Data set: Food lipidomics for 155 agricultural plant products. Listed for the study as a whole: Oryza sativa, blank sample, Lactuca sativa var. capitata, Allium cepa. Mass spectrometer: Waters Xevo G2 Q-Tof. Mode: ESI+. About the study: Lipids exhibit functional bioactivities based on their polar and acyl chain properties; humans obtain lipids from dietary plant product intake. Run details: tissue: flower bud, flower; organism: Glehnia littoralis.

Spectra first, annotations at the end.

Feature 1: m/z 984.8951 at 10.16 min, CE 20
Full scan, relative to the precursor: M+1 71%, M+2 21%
    687.627: 100 [C45H83O4+]
    599.505: 73 [C39H67O4+]
    688.619: 49
    600.514: 21
    688.658: 17 [C45H86NO3+]
    689.644: 15 [C45H85O4+]
    967.877: 13 [C63H115O6+ (loss of NH3)]
    600.477: 12
    968.877: 10 [C62H114NO6+ (loss of CH4)]
    463.491: 9 [C32H63O+]
    969.843: 7
    263.238: 6 [C18H31O+]
    686.623: 6
    109.101: 4 [C8H13+]
Feature 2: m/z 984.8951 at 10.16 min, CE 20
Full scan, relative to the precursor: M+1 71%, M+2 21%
    687.625: 100
    599.496: 69
    688.634: 48 [C44H82NO4+]
    600.501: 30
    984.894: 23 [C63H118NO6+ precursor]
    689.630: 21
    967.858: 12
    600.524: 10 [C35H70NO6+]
    968.874: 9 [C62H114NO6+ (loss of CH4)]
    601.511: 8
    149.134: 7 [C11H17+]
    263.236: 6 [C18H31O+]
    688.591: 6 [C43H78NO5+]
    123.109: 6
Feature 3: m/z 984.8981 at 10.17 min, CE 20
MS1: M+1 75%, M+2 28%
    687.621: 100
    688.628: 44 [C44H82NO4+]
    984.892: 32 [C63H118NO6+ precursor]
    599.503: 30 [C39H67O4+]
    600.502: 22 [C38H66NO4+]
    689.639: 19
    967.868: 12 [C63H115O6+ (loss of NH3)]
    968.881: 8
    263.232: 7
    690.642: 5
    333.360: 5
    263.246: 5
    601.516: 4
    543.471: 4
Feature 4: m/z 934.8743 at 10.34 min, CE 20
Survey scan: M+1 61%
    635.590: 100
    578.529: 24
    633.577: 22
    605.538: 21
    577.536: 21
    636.597: 18 [C40H78NO4+]
    661.606: 18
    662.610: 13 [C42H80NO4+]
    637.595: 11
    634.582: 10
    661.629: 8
    313.275: 7 [C19H37O3+]
    636.641: 7
    881.371: 7
Feature 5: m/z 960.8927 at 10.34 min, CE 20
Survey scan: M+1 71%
    661.615: 100 [C43H81O4+]
    662.624: 60
    603.549: 22
    960.886: 19
    604.526: 15
    603.518: 13
    631.562: 10
    663.609: 10
    687.614: 9
    247.240: 7
    687.641: 6
    151.156: 5
    575.494: 4
    577.523: 4
Feature 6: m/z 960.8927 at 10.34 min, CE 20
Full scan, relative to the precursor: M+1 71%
    661.604: 100
    603.533: 80 [C39H71O4+]
    604.535: 49 [C38H70NO4+]
    662.620: 43
    661.632: 42
    960.902: 37 [C61H118NO6+ precursor]
    663.617: 18
    662.590: 15
    605.547: 10
    659.603: 9 [C43H79O4+]
    663.640: 8
    687.617: 8
    339.291: 7 [C21H39O3+]
    265.251: 6
Feature 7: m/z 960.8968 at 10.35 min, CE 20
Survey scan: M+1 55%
    661.617: 100 [C43H81O4+]
    662.618: 37
    603.524: 28
    960.910: 16 [C61H118NO6+ precursor]
    575.483: 16
    603.555: 15 [C36H75O6+]
    604.526: 13
    604.550: 12 [C35H74NO6+]
    663.633: 11 [C43H83O4+]
    663.589: 11
    944.865: 9 [C60H114NO6+ (loss of CH4)]
    687.633: 7 [C45H83O4+]
    664.636: 6
    397.374: 5
Feature 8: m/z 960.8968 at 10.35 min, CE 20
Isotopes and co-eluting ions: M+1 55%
    661.611: 100 [C43H81O4+]
    662.619: 58
    603.540: 39 [C39H71O4+]
    663.623: 27
    687.609: 15
    604.558: 12 [C35H74NO6+]
    603.514: 11
    604.526: 9
    664.639: 7
    265.252: 7 [C18H33O+]
    575.523: 6 [C34H71O6+]
    687.652: 5 [C42H87O6+]
    605.535: 5
    632.571: 5
Feature 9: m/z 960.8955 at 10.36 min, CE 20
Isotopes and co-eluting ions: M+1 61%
    661.613: 100 [C43H81O4+]
    603.532: 49 [C39H71O4+]
    662.620: 44
    663.626: 28 [C43H83O4+]
    960.889: 27 [C61H118NO6+ precursor]
    687.634: 14 [C45H83O4+]
    575.487: 11
    604.545: 9
    659.609: 8
    109.104: 6
    659.566: 5
    664.627: 5
    604.521: 5
    660.603: 5
Feature 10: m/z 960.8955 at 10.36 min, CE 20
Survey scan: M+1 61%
    661.610: 100 [C43H81O4+]
    662.617: 38 [C42H80NO4+]
    603.537: 32 [C39H71O4+]
    663.623: 17
    604.536: 15 [C38H70NO4+]
    687.624: 13
    662.578: 12 [C41H76NO5+]
    659.599: 6 [C43H79O4+]
    575.481: 6
    664.624: 5
    575.511: 5 [C37H67O4+]
    663.657: 5
    576.497: 5 [C36H66NO4+]
    631.570: 4 [C41H75O4+]
Feature 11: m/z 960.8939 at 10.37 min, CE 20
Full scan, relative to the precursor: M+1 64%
    661.607: 100
    603.536: 46 [C39H71O4+]
    662.616: 38 [C42H80NO4+]
    960.894: 31 [C61H118NO6+ precursor]
    663.624: 27
    575.496: 21
    604.536: 19 [C38H70NO4+]
    662.594: 19
    687.620: 12
    397.375: 6
    265.254: 6 [C18H33O+]
    664.642: 6
    576.515: 6
    688.630: 5 [C44H82NO4+]
Feature 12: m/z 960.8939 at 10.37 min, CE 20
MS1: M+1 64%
    661.610: 100 [C43H81O4+]
    662.618: 44 [C42H80NO4+]
    603.543: 40 [C39H71O4+]
    663.626: 33 [C43H83O4+]
    960.892: 30 [C61H118NO6+ precursor]
    687.613: 17
    603.516: 16
    575.503: 12 [C37H67O4+]
    664.641: 11
    604.545: 10
    576.511: 7
    397.356: 7
    604.517: 7
    688.633: 6 [C44H82NO4+]
Feature 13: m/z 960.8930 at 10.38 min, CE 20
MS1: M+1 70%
    661.613: 100 [C43H81O4+]
    603.534: 56 [C39H71O4+]
    662.611: 40 [C42H80NO4+]
    960.894: 35 [C61H118NO6+ precursor]
    663.629: 33 [C43H83O4+]
    604.531: 18 [C38H70NO4+]
    663.604: 17
    575.486: 16
    662.650: 16 [C43H84NO3+]
    265.244: 13
    665.616: 11 [C42H81O5+]
    664.633: 10
    575.520: 10
    687.617: 9
Feature 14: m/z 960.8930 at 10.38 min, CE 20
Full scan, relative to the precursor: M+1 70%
    661.612: 100 [C43H81O4+]
    603.536: 50 [C39H71O4+]
    662.611: 49 [C42H80NO4+]
    663.623: 32
    575.502: 23 [C37H67O4+]
    960.891: 22 [C61H118NO6+ precursor]
    687.629: 17 [C45H83O4+]
    340.279: 12
    604.538: 10
    576.517: 9
    688.631: 9
    605.543: 6
    687.653: 6 [C42H87O6+]
    664.641: 5
Feature 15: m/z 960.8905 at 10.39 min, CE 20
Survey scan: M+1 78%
    661.607: 100
    603.527: 50
    662.611: 48
    960.886: 28
    687.620: 28
    604.542: 21
    663.616: 20
    603.550: 18
    575.505: 15 [C37H67O4+]
    664.645: 13
    663.645: 12
    688.633: 11 [C44H82NO4+]
    265.255: 7 [C18H33O+]
    397.363: 7
Feature 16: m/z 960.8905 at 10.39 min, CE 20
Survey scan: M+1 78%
    661.609: 100
    662.615: 48
    603.533: 32 [C39H71O4+]
    663.626: 26 [C43H83O4+]
    960.903: 26 [C61H118NO6+ precursor]
    687.611: 21
    664.637: 16
    575.501: 14 [C37H67O4+]
    604.539: 14
    688.631: 11 [C44H82NO4+]
    397.371: 8 [C25H49O3+]
    265.254: 8 [C18H33O+]
    659.585: 7
    575.523: 5 [C34H71O6+]
Feature 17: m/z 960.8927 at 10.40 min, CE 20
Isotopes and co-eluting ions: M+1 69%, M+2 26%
    661.613: 100 [C43H81O4+]
    662.616: 56 [C42H80NO4+]
    603.533: 55 [C39H71O4+]
    663.626: 41 [C43H83O4+]
    960.901: 37 [C61H118NO6+ precursor]
    575.507: 26 [C37H67O4+]
    604.541: 24
    687.630: 22 [C45H83O4+]
    397.363: 16
    688.636: 16
    664.633: 13 [C42H82NO4+]
    265.256: 9 [C18H33O+]
    576.507: 8
    121.101: 8 [C9H13+]
Feature 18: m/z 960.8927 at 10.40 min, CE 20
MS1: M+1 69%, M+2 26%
    661.612: 100 [C43H81O4+]
    662.614: 45
    960.895: 41 [C61H118NO6+ precursor]
    663.621: 30
    575.497: 24
    603.544: 22
    687.631: 22 [C45H83O4+]
    603.521: 17
    604.540: 16
    688.629: 11 [C44H82NO4+]
    664.622: 9
    661.569: 9
    576.488: 7
    397.369: 7 [C25H49O3+]
Feature 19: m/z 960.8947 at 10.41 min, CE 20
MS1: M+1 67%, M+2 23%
    661.613: 100 [C43H81O4+]
    662.612: 54 [C42H80NO4+]
    603.535: 40 [C39H71O4+]
    663.625: 37
    575.505: 31 [C37H67O4+]
    960.888: 26
    604.537: 22 [C38H70NO4+]
    688.630: 17 [C44H82NO4+]
    664.626: 16
    687.641: 13
    687.603: 10
    397.365: 9
    339.285: 9
    576.504: 8 [C36H66NO4+]
Feature 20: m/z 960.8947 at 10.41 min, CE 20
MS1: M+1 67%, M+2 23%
    661.609: 100
    662.618: 45 [C42H80NO4+]
    603.535: 39 [C39H71O4+]
    663.624: 37
    687.631: 22 [C45H83O4+]
    960.889: 21 [C61H118NO6+ precursor]
    575.507: 16 [C37H67O4+]
    664.630: 14
    604.533: 14 [C38H70NO4+]
    603.498: 11
    576.508: 11
    397.343: 11
    688.631: 10
    605.525: 8

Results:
1 (984.8951): Level 3: TG 60:4 | C63H114O6 | [M+NH4]+.
2 (984.8951): Ion formula C63H118NO6+; adduct and structure open. Class: Glycerolipids.
3 (984.8981): Ion formula C63H118NO6+; adduct and structure open. Class: Glycerolipids.
4 (934.8743): Ion formula C59H116NO6+; adduct and structure open. Class: Glycerolipids.
5 (960.8927): Ion formula C61H118NO6+; adduct and structure open. Class: Glycerolipids.
6 (960.8927): Ion formula C61H118NO6+; adduct and structure open. Class: Glycerolipids.
7 (960.8968): Ion formula C61H118NO6+; adduct and structure open. Class: Glycerolipids.
8 (960.8968): Ion formula C61H118NO6+; adduct and structure open.
9 (960.8955): Lipid: TG 58:2 (C61H114O6, [M+NH4]+).
10 (960.8955): Ion formula C61H118NO6+; adduct and structure open. Class: Glycerolipids.
11 (960.8939): Ion formula C61H118NO6+; adduct and structure open. Class: Glycerolipids.
12 (960.8939): Ion formula C61H118NO6+; adduct and structure open. Class: Glycerolipids.
13 (960.8930): Ion formula C61H118NO6+; adduct and structure open. Class: Glycerolipids.
14 (960.8930): Ion formula C61H118NO6+; adduct and structure open. Class: Glycerolipids.
15 (960.8905): Ion formula C61H118NO6+; adduct and structure open. Class: Glycerolipids.
16 (960.8905): Ion formula C61H118NO6+; adduct and structure open.
17 (960.8927): Ion formula C61H118NO6+; adduct and structure open. Class: Glycerolipids.
18 (960.8927): Ion formula C61H118NO6+; adduct and structure open.
19 (960.8947): Ion formula C61H118NO6+; adduct and structure open. Class: Glycerolipids.
20 (960.8947): Ion formula C61H118NO6+; adduct and structure open. Class: Glycerolipids.
